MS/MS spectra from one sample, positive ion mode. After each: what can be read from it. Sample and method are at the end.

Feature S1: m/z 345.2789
73.0288 (5, C3H5O2+), 81.0702 (12, C6H9+), 93.0701 (4), 107.0859 (4, C8H11+), 109.1012 (5, C8H13+), 119.0162 (32), 119.0858 (6, C9H11+), 145.1013 (5, C11H13+), 147.1170 (4), 159.1172 (6, C12H15+), 161.1330 (4, C12H17+), 173.1319 (7, C13H17+), 180.1022 (4), 255.2106 (100, C19H27+ (loss of C4H10O2)), 273.2214 (36, C19H29O+ (loss of C4H8O)), 309.2567 (4), 327.2682 (11, C23H35O+ (loss of H2O)), 345.2809 (17, C23H37O2+ (precursor))
Which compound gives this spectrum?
The ion is C23H37O2+. Likely class: Steroids and steroid derivatives. Estimated probability 1.00. Observed at 5.1 min.
Possible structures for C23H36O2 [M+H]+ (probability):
  CC(=O)C(C)C1CCC2C3CC=C4CC(O)CCC4(C)C3CCC12C, p=0.41
  CC(C1CO1)C1CCC2C3CC=C4CC(O)CCC4(C)C3CCC12C, p=0.07
  CC(=O)C(C)C1CCC2C3CCC4C(CCC5(O)CC45)C3CCC12C, p=0.05
  CC1C2=CCC3C(CCC4(C)C(OC5CC5)CCC34)C2(C)CCC1O, p=0.04
  CC1(OC2CCC3C4CC=C5CC(O)CCC5(C)C4CCC23C)CC1, p=0.04
  not listed, p=0.39

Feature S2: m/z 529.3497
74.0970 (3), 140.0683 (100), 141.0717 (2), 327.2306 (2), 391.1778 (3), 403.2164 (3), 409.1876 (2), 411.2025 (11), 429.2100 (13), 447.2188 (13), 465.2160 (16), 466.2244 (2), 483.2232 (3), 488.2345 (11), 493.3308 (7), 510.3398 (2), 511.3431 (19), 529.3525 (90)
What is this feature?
Not annotated. Observed at 5.2 min.

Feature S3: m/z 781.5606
81.0701 (5, C6H9+), 105.0698 (6, C8H9+), 133.1012 (6, C10H13+), 145.1013 (5, C11H13+), 147.1170 (4, C11H15+), 159.1169 (24, C12H15+), 161.1327 (6, C12H17+), 173.1326 (6, C13H17+), 199.1480 (5, C15H19+), 213.1642 (4, C16H21+), 319.2421 (5, C24H31+), 337.2520 (13, C24H33O+), 355.2635 (86, C24H35O2+), 356.2665 (9), 373.2740 (100, C24H37O3+), 374.2776 (10), 391.2844 (54, C24H39O4+), 392.2872 (6)
Annotation?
The ion is C48H77O8+. Estimated probability 0.98. Observed at 5.3 min.

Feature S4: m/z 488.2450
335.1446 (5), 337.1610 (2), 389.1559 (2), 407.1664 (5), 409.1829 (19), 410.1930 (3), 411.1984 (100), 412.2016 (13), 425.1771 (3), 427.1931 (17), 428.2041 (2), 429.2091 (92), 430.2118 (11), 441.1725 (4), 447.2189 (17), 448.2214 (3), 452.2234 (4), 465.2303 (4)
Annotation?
No confident match or formula. Observed at 5.7 min.

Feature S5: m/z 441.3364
69.0702 (7, C5H9+), 81.0699 (7, C6H9+), 93.0699 (4), 95.0856 (14, C7H11+), 105.0698 (4, C8H9+), 107.0858 (4, C8H11+), 109.1012 (18, C8H13+), 121.1013 (7, C9H13+), 123.1170 (4, C9H15+), 149.0963 (100, C10H13O+), 150.0985 (4), 159.1171 (6, C12H15+), 161.1327 (4, C12H17+), 165.0917 (5, C10H13O2+), 187.1472 (4), 189.1270 (7, C13H17O+), 319.6531 (4), 423.3247 (4)
What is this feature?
The ion is C29H45O3+. Estimated probability 1.00. Observed at 5.5 min.

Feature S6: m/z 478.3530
81.0701 (9, C6H9+), 95.0856 (20, C7H11+), 109.1013 (21, C8H13+), 121.1013 (9, C9H13+), 145.1008 (7, C11H13+), 149.0961 (15, C10H13O+), 171.1173 (8, C13H15+), 251.1794 (10, C19H23+), 253.1948 (7, C19H25+), 269.1904 (10), 285.1847 (8), 287.2001 (19, C19H27O2+), 389.2837 (29, C28H37O+ (loss of H11NO4)), 407.2948 (75, C28H39O2+ (loss of H9NO3)), 408.2979 (10), 425.3052 (100, C28H41O3+ (loss of 2 H2O + NH3)), 426.3109 (7), 441.3402 (7)
What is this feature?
Ion C28H48NO5+, likely [M+NH4]+ of C28H44O5; structure open. Likely class: Steroids and steroid derivatives. Estimated probability 0.95. Observed at 5.6 min.

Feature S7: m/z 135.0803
65.0391 (1), 71.0294 (1), 79.0544 (12, C6H7+ (loss of C3H4O)), 91.0006 (2), 91.0543 (10, C7H7+ (loss of C2H4O)), 93.0696 (1), 100.0058 (2), 105.0698 (5, C8H9+ (loss of CH2O)), 107.0490 (1, C7H7O+ (loss of C2H4)), 107.0856 (16, C8H11+ (loss of CO)), 108.0890 (1), 109.0649 (4, C7H9O+ (loss of C2H2)), 115.0542 (2), 119.0602 (1), 135.0805 (100, C9H11O+ (precursor))
Annotation?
The ion is C9H11O+. Likely class: Benzene and substituted derivatives. Estimated probability 1.00. Observed at 5.5 min.

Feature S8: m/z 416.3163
81.0701 (36, C6H9+), 95.0856 (13, C7H11+), 107.0856 (12, C8H11+), 109.1012 (10, C8H13+), 121.1012 (10, C9H13+), 133.1011 (9, C10H13+), 135.1169 (22, C10H15+), 147.1169 (12, C11H15+), 149.1327 (11, C11H17+), 161.1326 (29, C12H17+), 175.1483 (15, C13H19+), 189.1638 (13, C14H21+), 215.1798 (8, C16H23+), 221.1539 (16, C14H21O2+), 275.2003 (11, C18H27O2+), 339.2686 (10, C24H35O+ (loss of C2H7NO2)), 357.2792 (100, C24H37O2+ (loss of C2H5NO)), 358.2825 (14)
Best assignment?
The ion is C26H42NO3+. Likely class: Steroids and steroid derivatives. Estimated probability 0.96. Observed at 5.1 min.

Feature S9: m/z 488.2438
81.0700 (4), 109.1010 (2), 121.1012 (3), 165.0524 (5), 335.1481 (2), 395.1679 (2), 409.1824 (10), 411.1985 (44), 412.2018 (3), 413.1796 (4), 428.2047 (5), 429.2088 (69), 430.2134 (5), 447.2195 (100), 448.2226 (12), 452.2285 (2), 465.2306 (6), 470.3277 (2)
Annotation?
Unknown. Observed at 5.1 min.

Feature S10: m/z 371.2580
105.0700 (9, C8H9+), 119.0855 (8, C9H11+), 133.1013 (9, C10H13+), 145.1013 (37, C11H13+), 147.1169 (96, C11H15+), 159.1170 (12, C12H15+), 161.1327 (12, C12H17+), 165.1275 (13, C11H17O+), 197.1323 (10, C15H17+), 199.1481 (17, C15H19+), 211.1483 (11, C16H19+), 213.1639 (12, C16H21+), 307.2415 (19, C23H31+ (loss of CH2O2 + H2O)), 325.2525 (100, C23H33O+ (loss of CH2O2)), 326.2561 (14), 335.2368 (13, C24H31O+ (loss of 2 H2O)), 353.2479 (23, C24H33O2+ (loss of H2O)), 371.2582 (32, C24H35O3+ (precursor))
Annotation?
The ion is C24H35O3+. Likely class: Steroids and steroid derivatives. Estimated probability 1.00. Observed at 5.4 min.

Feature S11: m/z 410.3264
81.0700 (6, C6H9+), 95.0855 (6, C7H11+), 109.1013 (5, C8H13+), 135.1168 (7, C10H15+), 147.1168 (6, C11H15+), 149.1326 (6, C11H17+), 161.1326 (6, C12H17+), 175.1483 (6, C13H19+), 195.1377 (6, C12H19O2+), 215.1797 (8, C16H23+), 221.1537 (6, C14H21O2+), 247.1692 (6), 321.2572 (6, C24H33+ (loss of H11NO4)), 338.2557 (7), 339.2679 (12, C24H35O+ (loss of H9NO3)), 356.2669 (15), 357.2789 (100, C24H37O2+ (loss of 2 H2O + NH3)), 358.2823 (11)
What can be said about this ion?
[M+NH4]+, C24H40O4, CC(CCC(=O)O)C1CCC2C3CCC4CC(O)CCC4(C)C3CC(O)C12C, Deoxycholic acid [level 2] Alternative with the same formula: ChenoDeoxyCholic acid (CC(CCC(=O)O)C1CCC2C3C(O)CC4CC(O)CCC4(C)C3CCC12C). Observed at 5.7 min.

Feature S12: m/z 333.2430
81.0702 (6, C6H9+), 105.0700 (6, C8H9+), 107.0856 (16, C8H11+), 109.1015 (7, C8H13+), 133.1012 (8, C10H13+), 135.1169 (8, C10H15+), 147.1167 (42, C11H15+), 149.1326 (15, C11H17+), 165.0917 (6, C10H13O2+), 241.1951 (6, C18H25+ (loss of C3H8O3)), 255.2121 (7), 269.1900 (8, C19H25O+ (loss of C2H8O2)), 271.2041 (6), 287.2001 (26, C19H27O2+ (loss of C2H6O)), 297.2210 (19, C21H29O+ (loss of 2 H2O)), 315.1960 (21), 315.2320 (33, C21H31O2+ (loss of H2O)), 333.2425 (100, C21H33O3+ (precursor))
Annotation?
The ion is C21H33O3+. Estimated probability 1.00. Observed at 5.2 min.

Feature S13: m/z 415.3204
69.0701 (11, C5H9+), 81.0700 (11, C6H9+), 95.0856 (13, C7H11+), 107.0856 (6, C8H11+), 109.1012 (5, C8H13+), 119.0856 (100, C9H11+), 120.0889 (5), 121.1013 (6, C9H13+), 133.1014 (6, C10H13+), 135.0803 (5, C9H11O+), 145.1011 (6, C11H13+), 159.1172 (6, C12H15+), 161.1326 (12, C12H17+), 287.2010 (36, C19H27O2+), 355.2621 (7, C24H35O2+ (loss of C3H8O)), 356.2687 (5), 397.3117 (22, C27H41O2+ (loss of H2O)), 415.3217 (15, C27H43O3+ (precursor))
Identity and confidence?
The ion is C27H43O3+. Estimated probability 1.00. Observed at 5.6 min.

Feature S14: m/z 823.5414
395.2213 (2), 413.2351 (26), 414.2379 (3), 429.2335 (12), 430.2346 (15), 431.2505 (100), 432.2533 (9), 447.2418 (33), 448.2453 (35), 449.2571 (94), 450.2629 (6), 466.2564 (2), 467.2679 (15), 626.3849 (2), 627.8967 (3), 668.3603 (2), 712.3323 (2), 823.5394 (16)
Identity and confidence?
Unassigned. Observed at 5.7 min.

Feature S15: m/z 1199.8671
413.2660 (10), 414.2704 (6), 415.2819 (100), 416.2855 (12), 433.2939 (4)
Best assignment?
No confident match or formula. Observed at 5.7 min.

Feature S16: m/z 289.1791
57.0339 (36, C3H5O+), 81.0700 (9, C6H9+), 93.0699 (10, C7H9+), 95.0854 (10, C7H11+), 99.0808 (9, C6H11O+), 113.0961 (24, C7H13O+), 137.0963 (10, C9H13O+), 149.0963 (12, C10H13O+), 165.0914 (46, C10H13O2+), 175.1120 (12, C12H15O+), 189.0907 (11, C12H13O2+), 189.1277 (11, C13H17O+), 199.1122 (11, C14H15O+ (loss of C4H10O2)), 205.1226 (29, C13H17O2+ (loss of C5H8O)), 217.1232 (100, C14H17O2+ (loss of C4H8O)), 256.1459 (11, C17H20O2+•), 271.1698 (21, C18H23O2+ (loss of H2O)), 289.1788 (22, C18H25O3+ (precursor))
Best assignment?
The ion is C18H25O3+. Estimated probability 0.99. Observed at 5.1 min.

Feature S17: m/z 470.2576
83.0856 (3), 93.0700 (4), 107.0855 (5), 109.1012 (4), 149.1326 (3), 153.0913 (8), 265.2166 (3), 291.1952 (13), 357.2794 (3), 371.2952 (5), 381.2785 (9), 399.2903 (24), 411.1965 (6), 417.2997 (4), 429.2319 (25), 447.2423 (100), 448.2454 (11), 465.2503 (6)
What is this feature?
No confident match or formula. Observed at 5.3 min.

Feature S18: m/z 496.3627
95.0854 (19, C7H11+), 107.0860 (5, C8H11+), 109.1013 (9, C8H13+), 121.1014 (6, C9H13+), 145.1010 (8, C11H13+), 147.1171 (6, C11H15+), 149.0963 (24, C10H13O+), 159.1167 (9, C12H15+), 171.1168 (5, C13H15+), 253.1967 (5), 269.1893 (5, C19H25O+), 397.3126 (5), 407.2923 (27), 425.3051 (100, C28H41O3+ (loss of H9NO3)), 426.3093 (7), 437.3178 (7), 443.3171 (42, C28H43O4+ (loss of 2 H2O + NH3)), 455.3281 (44)
Annotation?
Ion C28H50NO6+, likely [M+NH4]+ of C28H46O6; structure open. Likely class: Steroids and steroid derivatives. Estimated probability 0.93. Observed at 5.2 min.
Possible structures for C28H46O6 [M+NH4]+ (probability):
  CC(CC=CC(CO)CC(=O)O)C1CCC2C3C(O)CC4CC(O)CCC4(C)C3CC(O)C12C, p=0.14
  CCC1C(O)C2C(CC(O)C3(C)C(C(C)CC4(C(=O)O)CC4O)CCC23)C2(C)CCC(O)CC12, p=0.06
  not listed, p=0.80

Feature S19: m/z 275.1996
81.0701 (16, C6H9+), 93.0700 (14, C7H9+), 95.0856 (24, C7H11+), 105.0700 (10, C8H9+), 107.0856 (18, C8H11+), 109.1013 (11, C8H13+), 119.0856 (16, C9H11+), 121.1013 (18, C9H13+), 133.1012 (30, C10H13+), 135.1169 (31, C10H15+), 147.1170 (21, C11H15+), 161.1327 (23, C12H17+), 175.1483 (14, C13H19+), 179.1069 (14, C11H15O2+ (loss of C7H12)), 215.1798 (15, C16H23+ (loss of C2H4O2)), 239.1797 (15, C18H23+ (loss of 2 H2O)), 257.1900 (15, C18H25O+ (loss of H2O)), 275.2005 (100, C18H27O2+ (precursor))
Best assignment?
The ion is C18H27O2+. Estimated probability 1.00. Observed at 5.1 min.

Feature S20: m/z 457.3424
69.0705 (2), 81.0700 (2), 93.0698 (3), 95.0855 (4, C7H11+), 107.0856 (2), 109.0761 (4, C6H9N2+), 109.1009 (5, C8H13+), 121.1014 (2), 123.0916 (2), 133.1014 (1), 135.1173 (1), 145.1021 (1), 149.0963 (6, C10H13O+), 159.1169 (2), 161.1321 (2), 439.3322 (100, C28H43N2O2+ (loss of H2O)), 440.3360 (11), 457.3431 (22, C28H45N2O3+ (precursor))
Best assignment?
Ion C28H45N2O3+, likely [M+H]+ of C28H44N2O3; structure open. Estimated probability 0.91. Observed at 5.1 min.

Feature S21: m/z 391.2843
107.0855 (8, C8H11+), 109.1013 (6, C8H13+), 145.1012 (41, C11H13+), 147.1169 (8, C11H15+), 149.1327 (18, C11H17+), 159.1170 (7, C12H15+), 161.1326 (6, C12H17+), 199.1482 (11, C15H19+), 201.1639 (8, C15H21+), 213.1640 (8, C16H21+), 215.1797 (12, C16H23+), 309.2571 (100, C23H33+ (loss of CH6O4)), 310.2603 (12), 319.2415 (8, C24H31+ (loss of H8O4)), 337.2524 (22, C24H33O+ (loss of 3 H2O)), 355.2635 (65, C24H35O2+ (loss of 2 H2O)), 356.2664 (7), 373.2740 (32, C24H37O3+ (loss of H2O))
What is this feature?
C24H38O4, seen as [M+H]+. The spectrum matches 12-Ketolithocholic acid, CC(CCC(=O)O)C1CCC2C3CCC4CC(O)CCC4(C)C3CC(=O)C12C (MSI level 2). Observed at 5.4 min.

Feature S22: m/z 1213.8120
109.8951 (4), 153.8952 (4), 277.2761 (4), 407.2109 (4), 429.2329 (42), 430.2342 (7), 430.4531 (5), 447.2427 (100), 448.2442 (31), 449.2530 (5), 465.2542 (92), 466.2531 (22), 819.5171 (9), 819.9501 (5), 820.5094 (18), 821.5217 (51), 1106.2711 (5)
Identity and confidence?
No annotation. Observed at 5.4 min.

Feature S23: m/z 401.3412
69.0703 (22, C5H9+), 81.0702 (35, C6H9+), 95.0857 (29, C7H11+), 107.0855 (37, C8H11+), 109.1011 (28, C8H13+), 119.0856 (23, C9H11+), 121.1011 (25, C9H13+), 133.1013 (29, C10H13+), 135.1170 (23, C10H15+), 145.1017 (36, C11H13+), 147.1167 (34, C11H15+), 159.1167 (40, C12H15+), 161.1329 (26, C12H17+), 165.0912 (34, C10H13O2+), 275.2362 (22, C19H31O+), 289.2514 (27), 383.3325 (54, C27H43O+ (loss of H2O)), 401.3425 (100, C27H45O2+ (precursor))
What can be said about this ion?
The ion is C27H45O2+. Likely class: Steroids and steroid derivatives. Estimated probability 1.00. Observed at 5.4 min.

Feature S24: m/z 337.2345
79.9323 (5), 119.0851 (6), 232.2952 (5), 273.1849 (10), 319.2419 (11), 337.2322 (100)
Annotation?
No annotation. Observed at 5.5 min.

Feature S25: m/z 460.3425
81.0700 (5, C6H9+), 88.0759 (2), 95.0856 (4), 109.0648 (3), 109.1012 (5, C8H13+), 119.0855 (6, C9H11+), 135.1167 (2), 149.0963 (44, C10H13O+), 150.0995 (5), 159.1173 (4, C12H15+), 166.1226 (6, C10H16NO+), 189.1281 (2), 355.2632 (4), 371.2841 (2), 425.3035 (4), 442.3321 (100, C28H44NO3+ (loss of H2O)), 443.3351 (11), 460.3422 (18, C28H46NO4+ (precursor))
What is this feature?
The ion is C28H46NO4+. Estimated probability 0.99. Observed at 5.5 min.

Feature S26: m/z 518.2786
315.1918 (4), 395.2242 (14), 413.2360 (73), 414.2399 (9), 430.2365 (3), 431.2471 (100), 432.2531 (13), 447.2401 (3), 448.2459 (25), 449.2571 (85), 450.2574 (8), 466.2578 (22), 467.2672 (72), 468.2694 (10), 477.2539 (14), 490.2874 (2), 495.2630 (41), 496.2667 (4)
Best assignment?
Unknown. Observed at 5.4 min.

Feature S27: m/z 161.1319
55.0548 (3, C4H7+), 67.0546 (9, C5H7+ (loss of C7H10)), 69.0702 (7, C5H9+ (loss of C7H8)), 79.0545 (6, C6H7+ (loss of C6H10)), 81.0701 (23, C6H9+ (loss of C6H8)), 84.9599 (3), 91.0543 (24, C7H7+ (loss of C5H10)), 93.0700 (17, C7H9+ (loss of C5H8)), 95.0855 (9, C7H11+ (loss of C5H6)), 105.0700 (59, C8H9+ (loss of C4H8)), 106.0732 (2), 107.0856 (6, C8H11+ (loss of C4H6)), 117.0697 (2), 119.0856 (54, C9H11+ (loss of C3H6)), 120.0891 (2), 133.1012 (39, C10H13+ (loss of C2H4)), 134.1048 (2), 161.1327 (100, C12H17+ (precursor))
What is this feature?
The ion is C12H17+. Estimated probability 0.99. Observed at 5.1 min.

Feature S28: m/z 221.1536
81.0701 (22, C6H9+), 85.0649 (10, C5H9O+), 93.0700 (19, C7H9+), 95.0856 (11, C7H11+), 105.0700 (15, C8H9+), 107.0856 (47, C8H11+), 119.0856 (18, C9H11+), 121.1012 (9, C9H13+), 127.0754 (9, C7H11O2+ (loss of C7H10)), 133.1012 (11, C10H13+ (loss of C4H8O2)), 143.0856 (8, C11H11+ (loss of C3H10O2)), 159.1170 (17, C12H15+ (loss of C2H6O2)), 161.1327 (100, C12H17+ (loss of C2H4O2)), 165.0911 (10, C10H13O2+ (loss of C4H8)), 175.1482 (13, C13H19+ (loss of CH2O2)), 185.1326 (23, C14H17+ (loss of 2 H2O)), 203.1433 (36, C14H19O+ (loss of H2O)), 221.1540 (60, C14H21O2+ (precursor))
What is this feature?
The ion is C14H21O2+. Estimated probability 1.00. Observed at 5.1 min.

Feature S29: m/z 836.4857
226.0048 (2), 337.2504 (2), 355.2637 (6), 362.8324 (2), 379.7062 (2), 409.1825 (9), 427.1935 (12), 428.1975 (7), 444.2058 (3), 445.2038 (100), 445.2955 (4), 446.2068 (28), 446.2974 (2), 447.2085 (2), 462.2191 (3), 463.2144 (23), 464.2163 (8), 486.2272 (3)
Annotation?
Unassigned. Observed at 5.3 min.

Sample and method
Sample origin: Rattus norvegicus
Acquired on: maXis
Study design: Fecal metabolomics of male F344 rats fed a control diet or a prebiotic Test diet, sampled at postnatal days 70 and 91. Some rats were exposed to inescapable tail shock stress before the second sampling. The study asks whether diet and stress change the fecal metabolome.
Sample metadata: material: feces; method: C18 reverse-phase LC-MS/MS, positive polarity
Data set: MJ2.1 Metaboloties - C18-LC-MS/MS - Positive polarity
